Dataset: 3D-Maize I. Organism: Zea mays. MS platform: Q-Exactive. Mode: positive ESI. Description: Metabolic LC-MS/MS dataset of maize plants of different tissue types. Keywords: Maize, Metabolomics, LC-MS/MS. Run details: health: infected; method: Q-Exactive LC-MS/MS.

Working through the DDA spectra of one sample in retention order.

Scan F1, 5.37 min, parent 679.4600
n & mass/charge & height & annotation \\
1 & 679.461 & 999 & C33H68NaO12+ (precursor) \\
2 & 583.442 & 59 & C30H63O10+ (loss of C3H5NaO2) \\
3 & 184.076 & 56 &  \\
4 & 181.122 & 160 & C11H17O2+ \\
5 & 177.112 & 65 & C8H17O4+ \\
6 & 163.112 & 104 & C11H15O+ \\
7 & 133.086 & 161 & C6H13O3+ \\
8 & 89.060 & 283 & C4H9O2+ \\
9 & 87.045 & 54 &  \\
10 & 75.045 & 58 & C3H7O2+ \\
ID: Ion C33H68NaO12+, likely [M+Na]+ of C33H68O12; structure open. Likely class: Organooxygen compounds. Another ion of the same compound would help confirm this. (p = 0.91)

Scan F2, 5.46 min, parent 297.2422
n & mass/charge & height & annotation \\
1 & 279.232 & 284 & C18H31O2+ (loss of H2O) \\
2 & 251.237 & 342 & C17H31O+ (loss of CH2O2) \\
3 & 135.117 & 359 & C10H15+ \\
4 & 123.117 & 379 & C9H15+ \\
5 & 121.101 & 431 & C9H13+ \\
6 & 109.102 & 747 & C8H13+ \\
7 & 97.102 & 559 & C7H13+ \\
8 & 95.086 & 999 & C7H11+ \\
9 & 83.086 & 708 & C6H11+ \\
10 & 81.070 & 749 & C6H9+ \\
ID: The ion is C18H33O3+. (p = 1.00)

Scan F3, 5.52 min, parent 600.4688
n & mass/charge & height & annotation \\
1 & 583.441 & 56 & C30H63O10+ (loss of NH3) \\
2 & 301.274 & 41 & C18H37O3+ \\
3 & 257.247 & 66 & C16H33O2+ \\
4 & 177.112 & 183 & C8H17O4+ \\
5 & 133.086 & 543 & C6H13O3+ \\
6 & 117.091 & 67 & C6H13O2+ \\
7 & 90.064 & 43 &  \\
8 & 89.060 & 999 & C4H9O2+ \\
9 & 87.045 & 69 & C4H7O2+ \\
10 & 85.102 & 154 & C6H13+ \\
ID: Ion C30H66NO10+, likely [M+NH4]+ of C30H62O10; structure open. Likely class: Organooxygen compounds. (p = 0.96).
Ranked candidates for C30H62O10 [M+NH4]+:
  CCCCCCCCCCOCC(C)OCC(C)OCCOCCOCCOCCOCCOCCOCCO 0.51
  Polidocanol, CCCCCCCCCCCCOCCOCCOCCOCCOCCOCCOCCOCCOCCO 0.03
  other 0.46
